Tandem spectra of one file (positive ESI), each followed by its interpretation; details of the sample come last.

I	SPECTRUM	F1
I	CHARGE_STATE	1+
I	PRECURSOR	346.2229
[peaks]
50.9988 42
102.0914 999 C5H12NO+
123.1171 133 C9H15+
131.8490 55
145.0492 65 C6H9O4+
238.8016 59
346.2229 354 C17H32NO6+ precursor
END
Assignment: Ion C17H32NO6+, likely [M+H]+ of C17H31NO6; structure open. Observed at 1.0 min.
Possible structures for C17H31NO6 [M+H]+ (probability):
- CC1(C)CC(OC(=O)CCC(=O)OCCO)CC(C)(C)N1CCO (in silico), p=0.16
- CC1(C)CC(OCCOC(=O)CCC(=O)O)CC(C)(C)N1CCO (in silico), p=0.05
- none of these, p=0.79

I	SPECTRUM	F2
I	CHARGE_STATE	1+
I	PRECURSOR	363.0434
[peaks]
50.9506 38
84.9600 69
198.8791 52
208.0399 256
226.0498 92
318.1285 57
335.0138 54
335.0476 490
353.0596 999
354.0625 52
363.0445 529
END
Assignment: No annotation. Observed at 2.3 min.

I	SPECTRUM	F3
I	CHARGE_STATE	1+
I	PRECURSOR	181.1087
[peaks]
82.0290 255 C4H4NO+
98.0604 156 C5H8NO+
99.0552 37
100.0394 86
112.0506 105 C4H6N3O+
116.9721 919
121.0760 271 C7H9N2+
122.0718 65 C6H8N3+
123.0553 102 C6H7N2O+
123.0807 77
126.0663 116 C5H8N3O+
127.0618 110 C4H7N4O+
135.0911 37
136.0504 41 C6H6N3O+
136.0865 175 C7H10N3+
137.0712 67 C7H9N2O+
138.0663 91 C6H8N3O+
138.1024 168 C7H12N3+
139.0503 73
139.0612 37
139.0868 575 C7H11N2O+
139.0981 334 C6H11N4+
139.9881 268
140.0713 58
140.0816 388 C6H10N3O+
141.0663 39
148.9621 147
153.0777 91 C6H9N4O+
153.1026 70
162.0668 40
162.1028 102
163.0621 40
163.0868 179
163.0980 61 C8H11N4+
164.0821 999 C8H10N3O+
181.1094 87 C8H13N4O+ precursor
END
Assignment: Composition C8H13N4O+; not identified further. Observed at 11.7 min.

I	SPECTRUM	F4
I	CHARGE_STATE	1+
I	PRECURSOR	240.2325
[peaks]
55.0548 121 C4H7+
57.0704 123 C4H9+
58.0657 9
60.0449 255 C2H6NO+
69.0703 433 C5H9+
70.0737 7
71.0859 83 C5H11+
72.0811 13
81.0702 7 C6H9+
83.0858 298 C6H11+
85.1014 90 C6H13+
86.0964 11
97.1014 291 C7H13+
100.0763 9 C5H10NO+
100.1122 28 C6H14N+
111.1170 284 C8H15+
114.1282 8 C7H16N+
125.1327 87 C9H17+
128.1435 8 C8H18N+
181.1954 50
198.2220 661 C13H28N+
199.0980 10
199.2251 49
234.8844 8
240.2326 999 C15H30NO+ precursor
END
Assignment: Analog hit: N-(10-hydroxy-10-methylundecyl)acetamide | CC(=O)NCCCCCCCCCC(C)(C)O | [M+H-H2O]+ | delta +14.0157 | +CH2. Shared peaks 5, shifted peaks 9. Ion formula C15H30NO+. Likely change: one more CH2 (methylated form or homolog). The formula is firmer than the structure. Observed at 11.8 min.

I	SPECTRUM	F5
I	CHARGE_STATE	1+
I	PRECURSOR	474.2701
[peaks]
81.0702 94 C6H9+
84.0811 74 C5H10N+
115.0392 102 C5H7O3+
117.8723 50
123.1170 407 C9H15+
128.1071 86 C7H14NO+
146.1181 57 C7H16NO2+
159.0654 91 C7H11O4+
260.1489 999 C12H22NO5+
286.1640 81 C14H24NO5+
286.3142 58
410.3706 63
474.2698 240 C23H40NO9+ precursor
END
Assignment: Ion C23H40NO9+, likely [M+H]+ of C23H39NO9; structure open. Class: Carboxylic acids and derivatives. Observed at 3.4 min.
Possible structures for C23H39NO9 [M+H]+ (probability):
- COC(=O)CCC(=O)OCCOCCN1C(C)(C)CC(OC(=O)CCC(=O)OC)CC1(C)C (in silico), p=0.22
- none of these, p=0.78

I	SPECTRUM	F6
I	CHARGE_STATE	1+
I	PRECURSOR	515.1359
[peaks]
59.0609 77 C2H7N2+
60.0446 52 C2H6NO+
72.9376 62
83.0857 135 C6H11+
90.9481 65
100.1122 999 C6H14N+
101.0708 716 C4H9N2O+
101.1156 70
119.0856 920 C9H11+
134.8918 56
144.9581 310
200.9845 128
207.0109 774 C4H10Cl2FN2O2+
209.1748 58
225.0215 743
246.9885 77
249.0210 263
251.0369 125
261.0202 82
263.0359 139
275.0378 66
279.0297 76
281.0477 70
287.0378 65 C17H13Cl2+
291.0312 125
335.0569 135
353.0678 82
469.1302 239 C19H28Cl2FN2O6+
487.1419 329 C19H30Cl2FN2O7+
END
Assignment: Best formula C20H29Cl2FN2O8 as [M+H]+; not identified further. Observed at 5.6 min.

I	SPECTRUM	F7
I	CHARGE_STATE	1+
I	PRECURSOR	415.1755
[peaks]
80.9479 24
83.0494 221 C5H7O+
107.0492 999 C7H7O+
108.0528 19
119.0858 25
121.0645 28
131.1291 16
145.8462 17
159.0806 39
309.1336 24
415.1757 152 C23H27O7+ precursor
END
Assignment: Best ion formula, uncertain: C23H27O7+. Another ion of the same compound would help confirm this. Observed at 7.9 min.

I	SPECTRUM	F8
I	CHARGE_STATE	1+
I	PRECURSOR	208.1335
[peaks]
58.0657 68 C3H8N+
60.0813 32
80.0970 13
107.0494 106 C7H7O+
111.0951 14
123.1583 17
134.8978 13
149.0600 999 C9H9O2+
150.0633 58
184.9702 28
185.1550 15
203.9386 34
208.1333 525 C12H18NO2+ precursor
END
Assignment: Composition C12H18NO2+; not identified further. Observed at 0.2 min.

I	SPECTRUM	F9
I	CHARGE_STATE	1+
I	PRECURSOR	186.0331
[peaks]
54.0344 59 C3H4N+
68.0498 77 C4H6N+
81.0451 502 C4H5N2+
84.9598 218
88.0215 126 C3H6NS+
95.0605 975 C5H7N2+
122.0714 999 C6H8N3+
125.0712 272
END
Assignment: Composition C6H8N3O2S+; not identified further. Observed at 2.4 min.

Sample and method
Instrument: Q Exactive
Run details: run type: blank
Dataset: SEED - Saliva Dataset
